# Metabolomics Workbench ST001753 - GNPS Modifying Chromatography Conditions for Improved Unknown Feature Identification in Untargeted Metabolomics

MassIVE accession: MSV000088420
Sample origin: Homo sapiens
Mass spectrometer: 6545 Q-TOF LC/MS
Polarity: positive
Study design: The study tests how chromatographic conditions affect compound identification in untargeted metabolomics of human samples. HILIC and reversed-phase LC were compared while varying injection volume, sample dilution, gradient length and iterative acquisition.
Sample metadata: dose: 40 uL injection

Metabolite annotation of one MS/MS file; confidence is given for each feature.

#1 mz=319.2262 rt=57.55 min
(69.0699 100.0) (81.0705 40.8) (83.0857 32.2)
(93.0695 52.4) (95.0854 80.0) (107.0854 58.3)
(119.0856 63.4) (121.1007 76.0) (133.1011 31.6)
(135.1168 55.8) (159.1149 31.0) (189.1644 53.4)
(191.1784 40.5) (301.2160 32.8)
Composition C20H31O3+; not identified further.
Peak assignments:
  301.2160 = C20H29O2+ (loss of H2O)
  191.1784 = C14H23+
  189.1644 = C14H21+
  135.1168 = C10H15+
  133.1011 = C10H13+
  121.1007 = C9H13+
  119.0856 = C9H11+
  107.0854 = C8H11+
  95.0854 = C7H11+
  93.0695 = C7H9+
  83.0857 = C6H11+
  81.0705 = C6H9+
  69.0699 = C5H9+

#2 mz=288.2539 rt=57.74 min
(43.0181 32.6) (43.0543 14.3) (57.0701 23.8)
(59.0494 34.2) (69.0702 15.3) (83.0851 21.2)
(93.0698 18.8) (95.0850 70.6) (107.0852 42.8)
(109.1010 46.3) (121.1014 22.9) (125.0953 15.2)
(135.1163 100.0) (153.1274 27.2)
Likely formula C16H30O3 ([M+NH4]+, ion C16H34NO3+).
Chance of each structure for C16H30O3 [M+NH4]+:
  7-(2-hydroxyethoxy)-2,4,7,9-tetramethyldec-5-yn-4-ol, CC(C)CC(C)(O)C#CC(C)(CC(C)C)OCCO, p=0.18
  other, p=0.82
Peak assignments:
  153.1274 = C10H17O+
  135.1163 = C10H15+
  125.0953 = C8H13O+
  121.1014 = C9H13+
  109.1010 = C8H13+
  107.0852 = C8H11+
  95.0850 = C7H11+
  93.0698 = C7H9+
  83.0851 = C6H11+
  69.0702 = C5H9+
  59.0494 = C3H7O+
  57.0701 = C4H9+
  43.0543 = C3H7+
  43.0181 = C2H3O+

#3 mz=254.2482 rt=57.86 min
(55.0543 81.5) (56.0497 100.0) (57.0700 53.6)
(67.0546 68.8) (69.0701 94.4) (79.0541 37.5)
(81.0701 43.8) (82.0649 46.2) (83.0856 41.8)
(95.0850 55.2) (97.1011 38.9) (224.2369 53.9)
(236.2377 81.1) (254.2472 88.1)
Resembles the [M+H-H2O]+ spectrum of SPB 18:1;O2 (m/z 282.2791); the precursor differs by -C2H4. That gives C16H32NO+. The scaffold is a hypothesis.
Peak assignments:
  254.2472 = C16H32NO+ precursor
  236.2377 = C16H30N+ (loss of H2O)
  224.2369 = C15H30N+ (loss of CH2O)
  97.1011 = C7H13+
  95.0850 = C7H11+
  83.0856 = C6H11+
  82.0649 = C5H8N+
  81.0701 = C6H9+
  79.0541 = C6H7+
  69.0701 = C5H9+
  67.0546 = C5H7+
  57.0700 = C4H9+
  56.0497 = C3H6N+
  55.0543 = C4H7+

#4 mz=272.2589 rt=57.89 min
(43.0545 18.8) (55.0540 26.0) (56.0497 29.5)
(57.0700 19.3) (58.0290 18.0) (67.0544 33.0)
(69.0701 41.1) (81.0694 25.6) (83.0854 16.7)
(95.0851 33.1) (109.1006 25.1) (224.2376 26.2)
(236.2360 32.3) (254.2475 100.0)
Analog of SPB 17:1;O2; mass difference -14.0157, -CH2. So [M+H]+ of C16H33NO2. Reads as one CH2 fewer (demethylated form or lower homolog). Treat the relationship as a lead only.
Peak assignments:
  254.2475 = C16H32NO+ (loss of H2O)
  236.2360 = C16H30N+ (loss of 2 H2O)
  224.2376 = C15H30N+ (loss of CH4O2)
  109.1006 = C8H13+
  95.0851 = C7H11+
  83.0854 = C6H11+
  81.0694 = C6H9+
  69.0701 = C5H9+
  67.0544 = C5H7+
  58.0290 = C2H4NO+
  57.0700 = C4H9+
  56.0497 = C3H6N+
  55.0540 = C4H7+
  43.0545 = C3H7+

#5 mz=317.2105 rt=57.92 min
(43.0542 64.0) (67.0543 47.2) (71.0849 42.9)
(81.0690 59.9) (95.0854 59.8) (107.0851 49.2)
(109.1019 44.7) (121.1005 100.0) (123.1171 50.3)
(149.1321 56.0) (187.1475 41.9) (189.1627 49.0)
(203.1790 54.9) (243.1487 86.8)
Composition C20H29O3+; not identified further.
Peak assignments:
  203.1790 = C15H23+
  189.1627 = C14H21+
  187.1475 = C14H19+
  149.1321 = C11H17+
  123.1171 = C9H15+
  121.1005 = C9H13+
  109.1019 = C8H13+
  107.0851 = C8H11+
  95.0854 = C7H11+
  81.0690 = C6H9+
  71.0849 = C5H11+
  67.0543 = C5H7+
  43.0542 = C3H7+

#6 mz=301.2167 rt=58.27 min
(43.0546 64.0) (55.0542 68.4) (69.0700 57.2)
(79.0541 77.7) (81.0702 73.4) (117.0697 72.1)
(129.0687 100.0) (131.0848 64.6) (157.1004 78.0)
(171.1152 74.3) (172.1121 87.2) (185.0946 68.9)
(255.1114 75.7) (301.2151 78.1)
Composition C20H29O2+; not identified further.
Peak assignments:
  301.2151 = C20H29O2+ precursor
  157.1004 = C12H13+
  131.0848 = C10H11+
  129.0687 = C10H9+
  117.0697 = C9H9+
  81.0702 = C6H9+
  79.0541 = C6H7+
  69.0700 = C5H9+
  55.0542 = C4H7+
  43.0546 = C3H7+

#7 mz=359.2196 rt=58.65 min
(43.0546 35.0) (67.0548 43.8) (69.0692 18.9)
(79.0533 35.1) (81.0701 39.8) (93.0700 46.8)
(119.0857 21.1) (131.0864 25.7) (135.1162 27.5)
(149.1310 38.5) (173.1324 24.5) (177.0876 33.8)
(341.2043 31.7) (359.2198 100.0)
Likely formula C20H32O4 ([M+Na]+, ion C20H32NaO4+).
Chance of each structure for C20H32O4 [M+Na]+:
  Prostaglandin A1, CCCCCC(O)C=CC1C=CC(=O)C1CCCCCCC(=O)O, p=0.30
  other, p=0.70
Peak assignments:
  359.2198 = C20H32NaO4+ precursor
  177.0876 = C9H14NaO2+
  173.1324 = C13H17+
  135.1162 = C10H15+
  119.0857 = C9H11+
  93.0700 = C7H9+
  81.0701 = C6H9+
  79.0533 = C6H7+
  69.0692 = C5H9+
  67.0548 = C5H7+
  43.0546 = C3H7+

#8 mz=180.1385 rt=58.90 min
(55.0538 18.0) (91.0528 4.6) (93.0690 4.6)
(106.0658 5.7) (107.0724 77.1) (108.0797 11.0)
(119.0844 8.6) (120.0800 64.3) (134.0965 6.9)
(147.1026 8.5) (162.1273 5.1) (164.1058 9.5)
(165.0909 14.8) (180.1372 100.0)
Composition C11H18NO+; not identified further.
Peak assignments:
  180.1372 = C11H18NO+ precursor
  164.1058 = C10H14NO+ (loss of CH4)
  162.1273 = C11H16N+ (loss of H2O)
  134.0965 = C9H12N+ (loss of C2H6O)
  120.0800 = C8H10N+ (loss of C3H8O)
  119.0844 = C9H11+ (loss of C2H7NO)
  108.0797 = C7H10N+ (loss of C4H8O)
  107.0724 = C7H9N+•
  106.0658 = C7H8N+ (loss of C4H10O)
  93.0690 = C7H9+ (loss of C4H9NO)
  55.0538 = C4H7+

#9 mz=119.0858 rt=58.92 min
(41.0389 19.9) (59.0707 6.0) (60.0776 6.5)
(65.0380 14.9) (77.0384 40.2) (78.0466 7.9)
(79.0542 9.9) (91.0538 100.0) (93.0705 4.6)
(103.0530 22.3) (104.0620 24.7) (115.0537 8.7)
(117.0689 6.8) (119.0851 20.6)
Composition C9H11+; not identified further.
Peak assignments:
  119.0851 = C9H11+ precursor
  104.0620 = C8H8+•
  93.0705 = C7H9+ (loss of C2H2)
  91.0538 = C7H7+ (loss of C2H4)
  79.0542 = C6H7+ (loss of C3H4)
  77.0384 = C6H5+ (loss of C3H6)
  65.0380 = C5H5+ (loss of C4H6)
  41.0389 = C3H5+ (loss of C6H6)

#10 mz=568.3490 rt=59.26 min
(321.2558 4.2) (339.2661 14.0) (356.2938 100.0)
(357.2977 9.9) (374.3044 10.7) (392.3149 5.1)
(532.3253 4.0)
Likely formula C30H49NO9 ([M+H]+, ion C30H50NO9+). Class: Steroids and steroid derivatives.
Chance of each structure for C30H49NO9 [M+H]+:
  CC(CCC(N)=O)C1CCC2C3CCC4CC(OC5OC(C(=O)O)C(O)C(O)C5O)CCC4(C)C3CC(O)C12C (in silico), p=0.20
  other, p=0.80
Peak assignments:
  532.3253 = C30H46NO7+ (loss of 2 H2O)
  392.3149 = C24H42NO3+
  374.3044 = C24H40NO2+
  356.2938 = C24H38NO+

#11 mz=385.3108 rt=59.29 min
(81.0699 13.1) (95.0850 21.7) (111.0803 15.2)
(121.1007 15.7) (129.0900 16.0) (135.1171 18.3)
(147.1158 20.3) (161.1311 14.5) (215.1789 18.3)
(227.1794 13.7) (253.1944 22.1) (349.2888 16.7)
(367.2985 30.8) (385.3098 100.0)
Composition C26H41O2+; not identified further. Class: Steroids and steroid derivatives.
Peak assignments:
  385.3098 = C26H41O2+ precursor
  367.2985 = C26H39O+ (loss of H2O)
  349.2888 = C26H37+ (loss of 2 H2O)
  253.1944 = C19H25+
  227.1794 = C17H23+
  215.1789 = C16H23+
  147.1158 = C11H15+
  135.1171 = C10H15+
  129.0900 = C7H13O2+
  121.1007 = C9H13+
  111.0803 = C7H11O+
  95.0850 = C7H11+
  81.0699 = C6H9+

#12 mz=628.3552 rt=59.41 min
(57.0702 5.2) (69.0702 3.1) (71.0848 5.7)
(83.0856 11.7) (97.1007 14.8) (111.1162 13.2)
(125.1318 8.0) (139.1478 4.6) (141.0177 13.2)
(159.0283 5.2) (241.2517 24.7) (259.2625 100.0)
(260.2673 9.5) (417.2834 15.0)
Likely formula C28H50O14 ([M+NH4]+, ion C28H54NO14+).
Peak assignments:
  417.2834 = C22H41O7+
  259.2625 = C16H35O2+
  241.2517 = C16H33O+
  159.0283 = C6H7O5+
  141.0177 = C6H5O4+
  139.1478 = C10H19+
  125.1318 = C9H17+
  111.1162 = C8H15+
  97.1007 = C7H13+
  83.0856 = C6H11+
  71.0848 = C5H11+
  57.0702 = C4H9+

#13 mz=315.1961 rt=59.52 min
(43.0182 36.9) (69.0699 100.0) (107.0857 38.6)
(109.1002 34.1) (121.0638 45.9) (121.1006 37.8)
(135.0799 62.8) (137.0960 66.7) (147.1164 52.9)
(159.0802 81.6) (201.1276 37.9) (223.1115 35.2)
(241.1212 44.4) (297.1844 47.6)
Tentative: 4-Oxoretinoic acid (C20H26O3, [M+H]+), CC(C=CC1=C(C)C(=O)CCC1(C)C)=CC=CC(C)=CC(=O)O, or a close isomer.
Peak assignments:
  297.1844 = C20H25O2+ (loss of H2O)
  241.1212 = C16H17O2+ (loss of C4H10O)
  201.1276 = C14H17O+
  159.0802 = C11H11O+
  147.1164 = C11H15+
  137.0960 = C9H13O+
  135.0799 = C9H11O+
  121.1006 = C9H13+
  121.0638 = C8H9O+
  109.1002 = C8H13+
  69.0699 = C5H9+
  43.0182 = C2H3O+

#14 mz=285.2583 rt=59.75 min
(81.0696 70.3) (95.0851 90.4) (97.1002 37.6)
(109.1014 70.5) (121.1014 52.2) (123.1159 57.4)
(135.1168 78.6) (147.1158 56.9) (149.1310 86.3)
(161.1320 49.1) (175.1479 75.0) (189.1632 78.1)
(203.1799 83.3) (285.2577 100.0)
Composition C21H33+; not identified further. Class: Steroids and steroid derivatives.
Chance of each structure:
  pregnanediol, CC(O)C1CCC2C3CCC4CC(O)CCC4(C)C3CCC12C as [M+H-2H2O]+, p=0.45
  5alpha-pregnene-3beta-ol, C=CC1CCC2C3CCC4CC(O)CCC4(C)C3CCC12C as [M+H-H2O]+, p=0.04
  other, p=0.51
Peak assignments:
  285.2577 = C21H33+ precursor
  203.1799 = C15H23+ (loss of C6H10)
  189.1632 = C14H21+ (loss of C7H12)
  175.1479 = C13H19+
  161.1320 = C12H17+
  147.1158 = C11H15+
  135.1168 = C10H15+
  123.1159 = C9H15+
  121.1014 = C9H13+
  109.1014 = C8H13+
  97.1002 = C7H13+
  95.0851 = C7H11+
  81.0696 = C6H9+

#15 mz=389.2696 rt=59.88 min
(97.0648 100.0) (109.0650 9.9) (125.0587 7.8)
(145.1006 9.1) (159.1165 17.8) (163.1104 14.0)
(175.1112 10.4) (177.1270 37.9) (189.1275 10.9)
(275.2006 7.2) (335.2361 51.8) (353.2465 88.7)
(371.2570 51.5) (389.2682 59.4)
Composition C24H37O4+; not identified further. Class: Steroids and steroid derivatives.
Peak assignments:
  389.2682 = C24H37O4+ precursor
  371.2570 = C24H35O3+ (loss of H2O)
  353.2465 = C24H33O2+ (loss of 2 H2O)
  335.2361 = C24H31O+ (loss of 3 H2O)
  275.2006 = C18H27O2+
  189.1275 = C13H17O+
  177.1270 = C12H17O+
  175.1112 = C12H15O+
  159.1165 = C12H15+
  145.1006 = C11H13+
  125.0587 = C7H9O2+
  109.0650 = C7H9O+
  97.0648 = C6H9O+

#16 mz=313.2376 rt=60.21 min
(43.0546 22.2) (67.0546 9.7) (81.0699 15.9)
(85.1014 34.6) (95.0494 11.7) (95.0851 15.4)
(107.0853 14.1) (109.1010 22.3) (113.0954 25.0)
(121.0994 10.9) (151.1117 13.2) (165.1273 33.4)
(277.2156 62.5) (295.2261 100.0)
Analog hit: FA 18:2;O3 | [M+H-H2O]+ | delta +2.0157 | +H2. Ion formula C18H33O4+. The scaffold is a hypothesis.
Peak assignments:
  295.2261 = C18H31O3+ (loss of H2O)
  277.2156 = C18H29O2+ (loss of 2 H2O)
  165.1273 = C11H17O+
  151.1117 = C10H15O+
  113.0954 = C7H13O+
  109.1010 = C8H13+
  107.0853 = C8H11+
  95.0851 = C7H11+
  95.0494 = C6H7O+
  85.1014 = C6H13+
  81.0699 = C6H9+
  67.0546 = C5H7+

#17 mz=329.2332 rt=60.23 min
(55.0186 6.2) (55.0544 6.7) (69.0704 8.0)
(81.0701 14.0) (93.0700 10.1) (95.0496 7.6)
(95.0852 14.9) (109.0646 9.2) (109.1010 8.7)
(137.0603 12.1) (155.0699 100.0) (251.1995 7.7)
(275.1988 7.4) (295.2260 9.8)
Composition C18H33O5+; not identified further.
Peak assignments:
  251.1995 = C16H27O2+ (loss of C2H6O3)
  155.0699 = C8H11O3+
  137.0603 = C8H9O2+
  109.1010 = C8H13+
  109.0646 = C7H9O+
  95.0852 = C7H11+
  95.0496 = C6H7O+
  93.0700 = C7H9+
  81.0701 = C6H9+
  69.0704 = C5H9+
  55.0544 = C4H7+
  55.0186 = C3H3O+

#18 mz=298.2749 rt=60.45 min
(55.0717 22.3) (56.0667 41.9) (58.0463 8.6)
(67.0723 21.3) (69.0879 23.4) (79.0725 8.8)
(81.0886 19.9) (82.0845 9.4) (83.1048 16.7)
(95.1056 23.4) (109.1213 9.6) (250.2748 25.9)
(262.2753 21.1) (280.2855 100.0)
Unknown.

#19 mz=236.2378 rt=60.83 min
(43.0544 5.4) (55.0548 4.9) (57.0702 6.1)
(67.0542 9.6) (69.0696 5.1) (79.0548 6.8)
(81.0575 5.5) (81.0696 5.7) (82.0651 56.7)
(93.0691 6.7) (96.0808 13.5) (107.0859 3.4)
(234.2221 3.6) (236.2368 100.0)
Composition C16H30N+; not identified further.
Peak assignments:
  236.2368 = C16H30N+ precursor
  107.0859 = C8H11+
  96.0808 = C6H10N+
  93.0691 = C7H9+
  82.0651 = C5H8N+
  81.0696 = C6H9+
  79.0548 = C6H7+
  69.0696 = C5H9+
  67.0542 = C5H7+
  57.0702 = C4H9+
  55.0548 = C4H7+
  43.0544 = C3H7+

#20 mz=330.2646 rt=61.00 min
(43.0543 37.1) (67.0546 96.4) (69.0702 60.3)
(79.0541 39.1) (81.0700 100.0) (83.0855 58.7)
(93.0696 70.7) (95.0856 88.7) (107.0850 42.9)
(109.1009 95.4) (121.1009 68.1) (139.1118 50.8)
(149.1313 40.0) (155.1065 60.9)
Likely formula C18H32O4 ([M+NH4]+, ion C18H36NO4+).
Peak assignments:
  155.1065 = C9H15O2+
  149.1313 = C11H17+
  139.1118 = C9H15O+
  121.1009 = C9H13+
  109.1009 = C8H13+
  107.0850 = C8H11+
  95.0856 = C7H11+
  93.0696 = C7H9+
  83.0855 = C6H11+
  81.0700 = C6H9+
  79.0541 = C6H7+
  69.0702 = C5H9+
  67.0546 = C5H7+
  43.0543 = C3H7+
